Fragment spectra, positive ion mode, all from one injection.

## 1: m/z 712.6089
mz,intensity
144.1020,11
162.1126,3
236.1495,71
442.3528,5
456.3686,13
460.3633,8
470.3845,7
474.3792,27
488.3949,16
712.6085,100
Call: [M+H]+ of DGTS 32:0, C42H81NO7 (rule-based lipid annotation). It comes off at 687 s.
Peak assignments: 144.1020 = C7H14NO2+; 162.1126 = C7H16NO3+; 236.1495 = C10H22NO5+; 442.3528 = C25H48NO5+; 456.3686 = C26H50NO5+; 460.3633 = C25H50NO6+; 470.3845 = C27H52NO5+; 474.3792 = C26H52NO6+; 488.3949 = C27H54NO6+; 712.6085 = precursor

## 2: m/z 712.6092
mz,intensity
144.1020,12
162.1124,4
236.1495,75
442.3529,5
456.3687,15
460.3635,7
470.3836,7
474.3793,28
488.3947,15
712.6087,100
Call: Level 3: DGTS 32:0 | C42H81NO7 | [M+H]+. Only the total of carbons and double bonds is known. It comes off at 693 s.
Peak assignments: 144.1020 = C7H14NO2+; 162.1124 = C7H16NO3+; 236.1495 = C10H22NO5+; 442.3529 = C25H48NO5+; 456.3687 = C26H50NO5+; 460.3635 = C25H50NO6+; 470.3836 = C27H52NO5+; 474.3793 = C26H52NO6+; 488.3947 = C27H54NO6+; 712.6087 = precursor

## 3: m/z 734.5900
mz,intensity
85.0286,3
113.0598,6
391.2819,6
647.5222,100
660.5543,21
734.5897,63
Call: Not annotated. It comes off at 696 s.

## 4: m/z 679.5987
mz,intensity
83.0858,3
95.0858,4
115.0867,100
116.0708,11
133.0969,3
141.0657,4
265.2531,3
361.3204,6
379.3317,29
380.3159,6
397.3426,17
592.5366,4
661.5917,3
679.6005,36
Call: C41H79N2O5+; most likely C41H78N2O5 as [M+H]+. No structure assigned. It comes off at 696 s.
Peak assignments: 95.0858 = C7H11+; 115.0867 = C5H11N2O+; 116.0708 = C5H10NO2+; 141.0657 = C6H9N2O2+; 361.3204 = C23H41N2O+; 379.3317 = C23H43N2O2+; 380.3159 = C23H42NO3+; 397.3426 = C23H45N2O3+; 679.6005 = precursor
Possible structures for C41H78N2O5 [M+H]+ (probability): 0.10 CCCCCCCCC=CCCCCCCCC(=O)OC(CCCCCCCCCCCCCCC)CC(=O)NC(CCCN)C(=O)O (in silico); 0.10 CCCCCCCCC=CCCCCCCCC(=O)OC(CCCCCCCCC)CCCCCCCC(=O)NC(CCCN)C(=O)O; 0.80 other

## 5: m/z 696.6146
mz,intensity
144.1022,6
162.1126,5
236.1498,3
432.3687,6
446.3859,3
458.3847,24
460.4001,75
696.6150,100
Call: Formula only (level 4): ion C42H82NO6+; adduct uncertain. It comes off at 699 s.
Peak assignments: 162.1126 = C7H16NO3+; 236.1498 = C10H22NO5+; 432.3687 = C24H50NO5+; 458.3847 = C26H52NO5+; 460.4001 = C26H54NO5+; 696.6150 = precursor

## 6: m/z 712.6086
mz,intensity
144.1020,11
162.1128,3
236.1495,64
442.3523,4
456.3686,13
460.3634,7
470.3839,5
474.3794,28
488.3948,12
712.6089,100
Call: DGTS 32:0, C42H81NO7, [M+H]+; DGTS or DGTA betaine lipid by its class-specific fragments. It comes off at 699 s.
Peak assignments: 144.1020 = C7H14NO2+; 162.1128 = C7H16NO3+; 236.1495 = C10H22NO5+; 442.3523 = C25H48NO5+; 456.3686 = C26H50NO5+; 460.3634 = C25H50NO6+; 470.3839 = C27H52NO5+; 474.3794 = C26H52NO6+; 488.3948 = C27H54NO6+; 712.6089 = precursor

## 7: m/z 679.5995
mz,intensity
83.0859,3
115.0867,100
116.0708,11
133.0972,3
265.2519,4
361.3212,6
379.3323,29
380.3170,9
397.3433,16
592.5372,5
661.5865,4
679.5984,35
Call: C41H79N2O5+; most likely C41H78N2O5 as [M+H]+. No structure assigned. Likely class: Carboxylic acids and derivatives. It comes off at 703 s.
Peak assignments: 115.0867 = C5H11N2O+; 116.0708 = C5H10NO2+; 361.3212 = C23H41N2O+; 379.3323 = C23H43N2O2+; 380.3170 = C23H42NO3+; 397.3433 = C23H45N2O3+; 679.5984 = precursor
Possible structures for C41H78N2O5 [M+H]+ (probability): 0.10 CCCCCCCCC=CCCCCCCCC(=O)OC(CCCCCCCCCCCCCCC)CC(=O)NC(CCCN)C(=O)O (in silico); 0.10 CCCCCCCCC=CCCCCCCCC(=O)OC(CCCCCCCCC)CCCCCCCC(=O)NC(CCCN)C(=O)O; 0.80 other

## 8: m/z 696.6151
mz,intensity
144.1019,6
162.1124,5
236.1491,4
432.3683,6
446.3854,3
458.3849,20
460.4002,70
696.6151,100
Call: Precursor ion composition C42H82NO6+; no structure assigned. It comes off at 705 s.
Peak assignments: 162.1124 = C7H16NO3+; 236.1491 = C10H22NO5+; 432.3683 = C24H50NO5+; 458.3849 = C26H52NO5+; 460.4002 = C26H54NO5+; 696.6151 = precursor

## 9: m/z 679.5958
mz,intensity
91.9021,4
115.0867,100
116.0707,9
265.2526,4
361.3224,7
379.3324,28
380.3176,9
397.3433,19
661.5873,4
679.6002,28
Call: C41H79N2O5+; most likely C41H78N2O5 as [M+H]+. No structure assigned. Likely class: Carboxylic acids and derivatives. It comes off at 705 s.
Peak assignments: 115.0867 = C5H11N2O+; 116.0707 = C5H10NO2+; 361.3224 = C23H41N2O+; 379.3324 = C23H43N2O2+; 380.3176 = C23H42NO3+; 397.3433 = C23H45N2O3+; 661.5873 = C41H77N2O4+ (loss of H2O); 679.6002 = precursor
Possible structures for C41H78N2O5 [M+H]+ (probability): 0.10 CCCCCCCCC=CCCCCCCCC(=O)OC(CCCCCCCCCCCCCCC)CC(=O)NC(CCCN)C(=O)O (in silico); 0.10 CCCCCCCCC=CCCCCCCCC(=O)OC(CCCCCCCCC)CCCCCCCC(=O)NC(CCCN)C(=O)O; 0.80 other

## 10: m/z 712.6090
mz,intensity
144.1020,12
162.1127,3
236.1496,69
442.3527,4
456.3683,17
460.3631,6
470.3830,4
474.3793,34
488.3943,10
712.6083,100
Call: [M+H]+ of DGTS 32:0, C42H81NO7 (rule-based lipid annotation). It comes off at 711 s.
Peak assignments: 144.1020 = C7H14NO2+; 162.1127 = C7H16NO3+; 236.1496 = C10H22NO5+; 442.3527 = C25H48NO5+; 456.3683 = C26H50NO5+; 460.3631 = C25H50NO6+; 470.3830 = C27H52NO5+; 474.3793 = C26H52NO6+; 488.3943 = C27H54NO6+; 712.6083 = precursor

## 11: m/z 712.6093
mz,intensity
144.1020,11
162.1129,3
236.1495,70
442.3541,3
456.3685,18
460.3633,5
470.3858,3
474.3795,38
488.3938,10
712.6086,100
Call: Level 3: DGTS 32:0 | C42H81NO7 | [M+H]+. Only the total of carbons and double bonds is known. It comes off at 718 s.
Peak assignments: 144.1020 = C7H14NO2+; 236.1495 = C10H22NO5+; 442.3541 = C25H48NO5+; 456.3685 = C26H50NO5+; 460.3633 = C25H50NO6+; 470.3858 = C27H52NO5+; 474.3795 = C26H52NO6+; 488.3938 = C27H54NO6+; 712.6086 = precursor

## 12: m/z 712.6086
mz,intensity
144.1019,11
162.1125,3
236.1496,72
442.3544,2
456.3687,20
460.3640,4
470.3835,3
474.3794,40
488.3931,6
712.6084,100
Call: [M+H]+ of DGTS 32:0, C42H81NO7 (rule-based lipid annotation). Only the total of carbons and double bonds is known. It comes off at 723 s.
Peak assignments: 144.1019 = C7H14NO2+; 236.1496 = C10H22NO5+; 456.3687 = C26H50NO5+; 460.3640 = C25H50NO6+; 470.3835 = C27H52NO5+; 474.3794 = C26H52NO6+; 488.3931 = C27H54NO6+; 712.6084 = precursor

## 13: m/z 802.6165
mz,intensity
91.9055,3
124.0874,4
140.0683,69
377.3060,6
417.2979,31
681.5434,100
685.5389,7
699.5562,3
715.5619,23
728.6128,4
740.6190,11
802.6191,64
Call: Unknown. It comes off at 724 s.

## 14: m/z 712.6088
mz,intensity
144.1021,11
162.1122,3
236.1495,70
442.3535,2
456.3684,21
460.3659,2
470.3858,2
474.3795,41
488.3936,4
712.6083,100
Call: [M+H]+ of DGTS 32:0, C42H81NO7 (rule-based lipid annotation). It comes off at 730 s.
Peak assignments: 144.1021 = C7H14NO2+; 162.1122 = C7H16NO3+; 236.1495 = C10H22NO5+; 456.3684 = C26H50NO5+; 474.3795 = C26H52NO6+; 488.3936 = C27H54NO6+; 712.6083 = precursor

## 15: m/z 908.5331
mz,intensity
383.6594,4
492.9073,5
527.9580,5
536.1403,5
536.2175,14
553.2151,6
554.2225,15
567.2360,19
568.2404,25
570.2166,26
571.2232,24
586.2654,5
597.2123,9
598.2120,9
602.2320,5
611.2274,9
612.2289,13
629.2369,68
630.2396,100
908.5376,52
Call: No annotation. It comes off at 733 s.

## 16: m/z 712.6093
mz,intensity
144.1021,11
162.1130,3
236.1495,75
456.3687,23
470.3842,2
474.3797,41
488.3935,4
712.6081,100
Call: Lipid: DGTS 32:0 (C42H81NO7, [M+H]+). It comes off at 736 s.
Peak assignments: 144.1021 = C7H14NO2+; 162.1130 = C7H16NO3+; 236.1495 = C10H22NO5+; 456.3687 = C26H50NO5+; 474.3797 = C26H52NO6+; 488.3935 = C27H54NO6+; 712.6081 = precursor

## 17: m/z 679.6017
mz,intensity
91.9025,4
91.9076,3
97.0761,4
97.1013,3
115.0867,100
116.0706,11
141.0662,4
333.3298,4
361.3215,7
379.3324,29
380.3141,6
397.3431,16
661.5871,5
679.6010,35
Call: C41H79N2O5+; most likely C41H78N2O5 as [M+H]+. No structure assigned. It comes off at 736 s.
Peak assignments: 97.0761 = C5H9N2+; 115.0867 = C5H11N2O+; 116.0706 = C5H10NO2+; 141.0662 = C6H9N2O2+; 361.3215 = C23H41N2O+; 379.3324 = C23H43N2O2+; 397.3431 = C23H45N2O3+; 661.5871 = C41H77N2O4+ (loss of H2O); 679.6010 = precursor
Possible structures for C41H78N2O5 [M+H]+ (probability): 0.10 CCCCCCCCC=CCCCCCCCC(=O)OC(CCCCCCCCCCCCCCC)CC(=O)NC(CCCN)C(=O)O (in silico); 0.10 CCCCCCCCC=CCCCCCCCC(=O)OC(CCCCCCCCC)CCCCCCCC(=O)NC(CCCN)C(=O)O; 0.80 other

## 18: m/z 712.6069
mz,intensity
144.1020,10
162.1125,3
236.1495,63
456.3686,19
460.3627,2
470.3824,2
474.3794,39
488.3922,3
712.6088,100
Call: DGTS or DGTA betaine lipid; DGTS 32:0; C42H81NO7; [M+H]+. Only the total of carbons and double bonds is known. It comes off at 737 s.
Peak assignments: 144.1020 = C7H14NO2+; 162.1125 = C7H16NO3+; 236.1495 = C10H22NO5+; 456.3686 = C26H50NO5+; 474.3794 = C26H52NO6+; 712.6088 = precursor

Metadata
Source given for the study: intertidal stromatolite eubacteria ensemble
MS platform: Q Exactive
Preparation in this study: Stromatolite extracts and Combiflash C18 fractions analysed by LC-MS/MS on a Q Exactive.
Sample metadata: material: stromatolite; flag: 7; setting: intertidal pool
Project: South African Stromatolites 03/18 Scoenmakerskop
